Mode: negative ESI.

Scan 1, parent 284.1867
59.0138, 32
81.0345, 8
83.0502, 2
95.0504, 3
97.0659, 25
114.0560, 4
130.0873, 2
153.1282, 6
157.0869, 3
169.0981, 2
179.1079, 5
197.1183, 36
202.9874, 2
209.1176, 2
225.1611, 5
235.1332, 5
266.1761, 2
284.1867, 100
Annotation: Ion formula probably C15H26NO4-. Collision energy 27.5.
Annotated peaks: 59.0138: C2H3O2-; 81.0345: C5H5O-; 83.0502: C5H7O-; 95.0504: C6H7O- (loss of C9H19NO3); 97.0659: C6H9O- (loss of C9H17NO3); 114.0560: C5H8NO2- (loss of C10H18O2); 130.0873: C6H12NO2- (loss of C9H14O2); 153.1282: C10H17O- (loss of C5H9NO3); 157.0869: C8H13O3- (loss of C7H13NO); 179.1079: C11H15O2- (loss of C4H11NO2); 197.1183: C11H17O3- (loss of C4H9NO); 209.1176: C12H17O3- (loss of C3H9NO); 266.1761: C15H24NO3- (loss of H2O); 284.1867: C15H26NO4- (precursor)

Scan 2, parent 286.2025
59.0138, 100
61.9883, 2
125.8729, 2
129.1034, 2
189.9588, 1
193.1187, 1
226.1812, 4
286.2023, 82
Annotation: Likely formula C15H29NO4 ([M-H]-, ion C15H28NO4-). Collision energy 27.5.
Annotated peaks: 59.0138: C2H3O2-; 226.1812: C13H24NO2- (loss of C2H4O2); 286.2023: C15H28NO4- (precursor)

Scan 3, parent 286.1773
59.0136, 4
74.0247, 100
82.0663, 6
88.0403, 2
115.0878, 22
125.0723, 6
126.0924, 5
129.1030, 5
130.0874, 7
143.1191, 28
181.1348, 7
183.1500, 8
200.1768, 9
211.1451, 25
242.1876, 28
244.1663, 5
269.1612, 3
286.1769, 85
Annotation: Likely formula C13H25N3O4 ([M-H]-, ion C13H24N3O4-). Collision energy 27.5.
Chance of each structure for C13H25N3O4 [M-H]-: Val-Leu-Gly, CC(C)CC(NC(=O)C(N)C(C)C)C(=O)NCC(=O)O: 16%; Val-Ile-Gly, CCC(C)C(NC(=O)C(N)C(C)C)C(=O)NCC(=O)O: 5%; something else: 79%
Annotated peaks: 59.0136: C2H3O2-; 74.0247: C2H4NO2-; 82.0663: C5H8N-; 115.0878: C5H11N2O- (loss of C8H13NO3); 125.0723: C6H9N2O- (loss of C7H15NO3); 126.0924: C7H12NO- (loss of C6H12N2O3); 129.1030: C6H13N2O- (loss of C7H11NO3); 130.0874: C6H12NO2- (loss of C7H12N2O2); 143.1191: C7H15N2O- (loss of C6H9NO3); 181.1348: C10H17N2O- (loss of C3H7NO3); 183.1500: C10H19N2O- (loss of C3H5NO3); 200.1768: C10H22N3O- (loss of C3H2O3); 211.1451: C11H19N2O2- (loss of C2H5NO2); 242.1876: C12H24N3O2- (loss of CO2); 244.1663: C11H22N3O3- (loss of C2H2O); 286.1769: C13H24N3O4- (precursor)

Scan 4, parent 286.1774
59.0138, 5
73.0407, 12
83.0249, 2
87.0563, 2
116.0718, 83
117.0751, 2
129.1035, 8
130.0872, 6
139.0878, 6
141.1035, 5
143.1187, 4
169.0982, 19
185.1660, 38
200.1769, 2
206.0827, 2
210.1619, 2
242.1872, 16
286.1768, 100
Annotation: The ion is C13H24N3O4-. Likely class: Polypeptides. Collision energy 27.5.
Annotated peaks: 59.0138: C2H3O2-; 73.0407: C2H5N2O-; 116.0718: C5H10NO2- (loss of C8H14N2O2); 129.1035: C6H13N2O- (loss of C7H11NO3); 130.0872: C6H12NO2- (loss of C7H12N2O2); 139.0878: C7H11N2O- (loss of C6H13NO3); 141.1035: C7H13N2O- (loss of C6H11NO3); 143.1187: C7H15N2O- (loss of C6H9NO3); 169.0982: C8H13N2O2- (loss of C5H11NO2); 185.1660: C10H21N2O- (loss of C3H3NO3); 242.1872: C12H24N3O2- (loss of CO2); 286.1768: C13H24N3O4- (precursor)

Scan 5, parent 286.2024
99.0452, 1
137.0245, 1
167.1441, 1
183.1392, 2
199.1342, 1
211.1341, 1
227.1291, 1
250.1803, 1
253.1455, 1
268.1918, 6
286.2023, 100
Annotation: Likely formula C15H29NO4 ([M-H]-, ion C15H28NO4-). Collision energy 27.5.
Annotated peaks: 99.0452: C5H7O2- (loss of C10H21NO2); 137.0245: C7H5O3- (loss of C8H23NO); 167.1441: C11H19O- (loss of C4H9NO3); 183.1392: C11H19O2- (loss of C4H9NO2); 199.1342: C11H19O3- (loss of C4H9NO); 211.1341: C12H19O3- (loss of C3H9NO); 227.1291: C12H19O4- (loss of C3H9N); 268.1918: C15H26NO3- (loss of H2O); 286.2023: C15H28NO4- (precursor)

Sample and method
Study organism: Pinellia ternata
Mass spectrometer: Q Exactive
Title: Reference metabolome of Pinellia ternata, several tissues, redundant spectra removed
